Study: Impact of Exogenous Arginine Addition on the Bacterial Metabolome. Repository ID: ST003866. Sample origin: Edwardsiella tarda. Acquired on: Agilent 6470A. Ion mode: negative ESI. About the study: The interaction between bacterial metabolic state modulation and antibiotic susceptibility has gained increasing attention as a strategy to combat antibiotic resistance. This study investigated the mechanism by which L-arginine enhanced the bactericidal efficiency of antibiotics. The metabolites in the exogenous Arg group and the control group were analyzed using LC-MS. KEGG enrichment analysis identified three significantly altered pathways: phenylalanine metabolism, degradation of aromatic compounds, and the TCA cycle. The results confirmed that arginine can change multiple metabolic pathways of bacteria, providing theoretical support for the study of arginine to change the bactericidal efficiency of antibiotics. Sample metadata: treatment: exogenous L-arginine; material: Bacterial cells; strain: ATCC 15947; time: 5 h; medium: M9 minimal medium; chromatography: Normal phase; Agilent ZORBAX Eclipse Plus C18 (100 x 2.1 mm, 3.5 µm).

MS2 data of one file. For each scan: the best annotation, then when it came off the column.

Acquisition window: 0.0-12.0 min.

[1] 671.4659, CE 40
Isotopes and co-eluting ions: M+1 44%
52.944(0.06),
78.958(0.15) O3P-,
92.922(0.05),
97.879(0.06),
99.897(0.05),
110.984(0.06) CH4O4P-,
152.994(0.21) C3H6O5P-,
180.924(0.06),
221.191(0.28) C15H25O-,
253.217(0.84) C16H29O2-,
267.233(1.00) C17H31O2-,
405.655(0.06),
671.466(0.13) precursor
Result: phosphatidic acid; PA 17:1_17:1; C37H69O8P; [M-H]-. RT 684 s.

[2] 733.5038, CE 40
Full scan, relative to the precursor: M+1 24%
75.954(0.10),
78.958(0.19) O3P-,
104.022(0.08),
112.984(0.26),
130.943(0.09),
152.996(0.14) C3H6O5P-,
255.232(0.44) C16H31O2-,
267.233(1.00) C17H31O2-,
514.390(0.11),
669.140(0.11),
713.423(0.12),
714.492(0.10),
733.501(0.48) precursor
Result: Lipid: PG 16:0_17:1 (C39H75O10P, [M-H]-). Chain lengths come from the fragments; sn-positions and double-bond positions are open. RT 663 s.

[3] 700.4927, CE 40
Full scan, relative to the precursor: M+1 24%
78.958(0.19) O3P-,
80.875(0.07),
112.984(0.19),
157.112(0.08),
227.201(0.24) C14H27O2-,
253.217(0.74) C16H29O2-,
267.233(1.00) C17H31O2-,
303.987(0.08),
455.058(0.07),
700.503(0.22)
Result: Likely formula C38H72NO8P ([M-H]-, ion C38H71NO8P-). Likely class: Glycerophospholipids. Confidence 0.97. RT 664 s.

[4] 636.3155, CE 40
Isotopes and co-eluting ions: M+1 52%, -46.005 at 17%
78.958(0.91) O3P-,
96.968(0.14) H2O4P-,
152.995(1.00) C3H6O5P-,
201.940(0.15),
205.044(0.12),
219.002(0.60),
219.029(0.47) C11H7O5-,
267.232(0.58) C17H31O2-,
421.239(0.15),
560.304(0.30)
Result: Composition C29H51NO12P-; not identified further. Likely class: Glycerophospholipids. Confidence 0.96. RT 601 s.

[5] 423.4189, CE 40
78.958(0.03),
110.984(0.02),
185.021(0.03),
255.233(1.00) C16H31O2-,
256.236(0.06)
Result: Likely formula C28H56O2 ([M-H]-, ion C28H55O2-). Likely class: Fatty Acyls. Confidence 1.00. RT 621 s.

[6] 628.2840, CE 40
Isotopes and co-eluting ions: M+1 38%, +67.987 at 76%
78.958(0.26) O3P-,
140.011(0.06),
152.995(0.12),
162.144(0.04),
196.037(0.14),
218.756(0.15),
229.841(0.06),
267.233(0.20) C17H31O2-,
295.263(1.00) C19H35O2-,
296.267(0.08),
367.658(0.04),
431.191(0.05),
492.310(0.62),
560.296(0.24)
Result: Composition C28H48NNaO11P-; not identified further. This ion alone may not settle the call. Confidence 0.91. RT 605 s.

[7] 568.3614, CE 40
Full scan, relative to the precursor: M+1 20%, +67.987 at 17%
63.978(0.11),
78.958(0.32) O3P-,
87.114(0.12),
111.968(0.10),
152.994(0.20) C3H6O5P-,
159.948(0.13),
267.234(0.14),
283.264(1.00) C18H35O2-,
472.382(0.13),
508.341(0.97) C25H51NO7P- loss of C2H4O2
Result: lysophosphatidylcholine; LPC 18:0; C26H54NO7P; [M+HCOO]-. RT 618 s.

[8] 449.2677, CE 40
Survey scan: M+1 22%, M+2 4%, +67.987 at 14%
78.958(0.03),
110.984(0.03),
185.021(0.03),
281.249(1.00) C18H33O2-,
282.251(0.05),
449.268(0.14) precursor
Result: Likely formula C22H43O7P ([M-H]-, ion C22H42O7P-). Likely class: Glycerophospholipids. Confidence 0.99. RT 645 s.
Possible structures for C22H43O7P [M-H]- (probability): CCCCCCCCC=CCCCCCCCC(=O)OCC(O)COP(=O)(O)OC 47%; CCCCCCCCC=CCCCCCCCC(=O)OC(CO)COP(=O)(O)OC 17%; (2-methoxy-3-phosphonooxypropyl) (Z)-octadec-9-enoate, CCCCCCCCC=CCCCCCCCC(=O)OCC(COP(=O)(O)O)OC 4%; not listed 32%

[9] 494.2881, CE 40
55.030(0.02),
78.958(0.14) O3P-,
152.995(0.28) C3H6O5P-,
227.032(0.03),
255.233(0.02),
267.233(1.00) C17H31O2-
Result: Likely formula C23H46NO8P ([M-H]-, ion C23H45NO8P-). Likely class: Glycerophospholipids. Confidence 0.95. RT 602 s.
Possible structures for C23H46NO8P [M-H]- (probability): CCCCCCCC=CCCCCCCCC(=O)OCC(O)COP(=O)(O)OCC(N)CO (in silico) 16%; CCCCCCC1CC1CCCCCCCC(=O)OCC(O)COP(=O)(O)OCC(N)CO (in silico) 4%; not listed 80%

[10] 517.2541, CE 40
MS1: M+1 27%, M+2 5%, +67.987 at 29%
78.958(0.04),
110.984(0.03),
185.020(0.03),
218.176(0.05),
281.248(1.00) C18H33O2-,
282.252(0.03),
449.267(0.39) C22H42O7P- loss of CHNaO2,
517.251(0.03) precursor
Result: Likely formula C22H43O7P ([M-H+HCOONa]-, ion C23H43NaO9P-). Likely class: Glycerophospholipids. This ion alone may not settle the call. Confidence 0.93. RT 650 s.

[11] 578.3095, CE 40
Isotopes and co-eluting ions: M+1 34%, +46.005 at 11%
78.958(0.49) O3P-,
96.968(0.05) H2O4P-,
102.955(0.10),
112.984(0.04),
152.995(1.00) C3H6O5P-,
196.038(0.04),
217.761(0.04),
238.931(0.05),
267.233(0.41) C17H31O2-,
268.237(0.05),
306.919(0.04),
421.236(0.05) C20H38O7P-,
464.278(0.13) C22H43NO7P-,
578.310(0.68) precursor
Result: [M-H]- of PS 21:1, C27H50NO10P. Confidence 0.94. RT 601 s.

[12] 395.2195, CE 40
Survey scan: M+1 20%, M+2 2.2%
78.958(0.05) O3P-,
102.947(0.10),
110.984(0.04),
146.937(0.09),
167.010(0.05) C4H8O5P-,
190.928(0.06),
218.818(0.07),
218.838(0.02),
227.201(1.00) C14H27O2-,
228.204(0.03),
395.220(0.26) precursor
Result: Likely formula C18H37O7P ([M-H]-, ion C18H36O7P-). Likely class: Glycerophospholipids. Confidence 0.97. RT 618 s.
Possible structures for C18H37O7P [M-H]- (probability): CCCCCCCCCCCCCC(=O)OCC(O)COP(=O)(O)OC (in silico) 14%; (2-methoxy-3-phosphonooxypropyl) tetradecanoate, CCCCCCCCCCCCCC(=O)OCC(COP(=O)(O)O)OC 5%; CCCCCCCCCCCCCC(=O)OC(CO)COP(=O)(O)OC (in silico) 4%; not listed 77%

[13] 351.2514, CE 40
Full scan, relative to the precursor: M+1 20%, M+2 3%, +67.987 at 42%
283.264(1.00) C18H35O2- loss of CHNaO2,
284.267(0.05),
351.251(0.62) precursor
Result: Composition C19H36NaO4-; not identified further. This ion alone may not settle the call. Confidence 0.97. RT 675 s.

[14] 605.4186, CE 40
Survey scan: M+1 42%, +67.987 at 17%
78.958(0.13) O3P-,
110.984(0.05) CH4O4P-,
112.984(0.11),
152.994(0.11) C3H6O5P-,
199.170(0.05) C12H23O2-,
217.784(0.13),
217.811(0.16),
227.175(0.04),
227.201(1.00) C14H27O2-,
228.207(0.03),
248.962(0.04),
316.947(0.04),
395.222(0.05) C18H36O7P-,
605.422(0.10) precursor
Result: Likely formula C32H63O8P ([M-H]-, ion C32H62O8P-). Likely class: Glycerophospholipids. Confidence 0.93. RT 632 s.
Possible structures for C32H63O8P [M-H]- (probability): CCCCCCCCCCCCCC(=O)OCC(COP(=O)(O)OC)OC(=O)CCCCCCCCCCCCC 30%; CCCCCCCCCCCCCC(=O)OCC(COP(=O)(O)CO)OC(=O)CCCCCCCCCCCCC 4%; CCCCCCCCCCCCCCC(=O)OC(COC(=O)CCCCCCCCCCCC)COP(=O)(O)OC 3%; CCCCCCCCCCCCCCCC(=O)OCC(COP(=O)(O)OC)OC(=O)CCCCCCCCCCC 3%; not listed 60%

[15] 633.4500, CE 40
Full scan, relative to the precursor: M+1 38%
78.958(0.07) O3P-,
110.984(0.06) CH4O4P-,
167.011(0.03),
218.187(0.05),
227.201(1.00) C14H27O2-,
228.204(0.02),
255.233(0.37) C16H31O2-,
423.252(0.04) C20H40O7P-,
633.450(0.16) precursor
Result: Composition C34H66O8P-; not identified further. Likely class: Glycerophospholipids. Confidence 1.00. RT 638 s.

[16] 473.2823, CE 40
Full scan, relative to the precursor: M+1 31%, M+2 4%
78.958(0.01) O3P-,
189.127(0.01),
205.159(0.21) C14H21O-,
267.116(0.01) C14H20O3P-,
443.237(0.01),
457.251(0.12) C27H38O4P- loss of CH4,
458.258(0.01),
473.283(1.00) precursor
Result: Likely formula C28H43O4P ([M-H]-, ion C28H42O4P-). Confidence 0.99. RT 665 s.
Possible structures for C28H43O4P [M-H]- (probability): bis(2,4-ditert-butylphenyl) hydrogen phosphate, CC(C)(C)c1ccc(OP(=O)(O)Oc2ccc(C(C)(C)C)cc2C(C)(C)C)c(C(C)(C)C)c1 44%; bis(3,5-ditert-butyl-4-hydroxyphenyl)phosphinic acid, CC(C)(C)c1cc(P(=O)(O)c2cc(C(C)(C)C)c(O)c(C(C)(C)C)c2)cc(C(C)(C)C)c1O 11%; bis(3,5-ditert-butylphenyl) hydrogen phosphate, CC(C)(C)c1cc(OP(=O)(O)Oc2cc(C(C)(C)C)cc(C(C)(C)C)c2)cc(C(C)(C)C)c1 4%; not listed 41%

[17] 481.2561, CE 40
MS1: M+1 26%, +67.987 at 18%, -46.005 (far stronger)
78.958(0.17) O3P-,
88.071(0.07),
112.985(0.07),
152.995(0.22) C3H6O5P-,
224.832(0.11),
253.217(1.00) C16H29O2-,
255.801(0.07),
352.253(0.08),
481.256(0.58) precursor
Result: Composition C22H42O9P-; not identified further. Likely class: Glycerophospholipids. Confidence 1.00. RT 672 s.

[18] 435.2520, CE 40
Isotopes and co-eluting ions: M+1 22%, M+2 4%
78.958(0.02),
110.984(0.02),
185.021(0.02),
267.233(1.00) C17H31O2-,
268.236(0.06),
435.251(0.15) precursor
Result: [M-H]- of LPA 18:1, C21H41O7P. Confidence 0.94. RT 610 s.

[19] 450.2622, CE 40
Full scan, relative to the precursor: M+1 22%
78.958(0.12) O3P-,
152.996(0.03),
196.037(0.04) C5H11NO5P-,
218.205(0.04),
218.231(0.18),
253.217(1.00) C16H29O2-,
254.221(0.04),
450.262(0.36) precursor
Result: Level 3: LPE 16:1 | C21H42NO7P | [M-H]-. Double-bond position and branching are not determined. RT 600 s.

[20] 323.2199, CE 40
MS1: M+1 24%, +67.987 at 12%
198.999(0.02),
219.006(0.02),
255.233(1.00) C16H31O2- loss of CHNaO2,
256.236(0.08),
302.984(0.04),
323.220(0.58) precursor
Result: Composition C17H32NaO4-; not identified further. Likely class: Fatty Acyls. This ion alone may not settle the call. Confidence 0.94. RT 623 s.
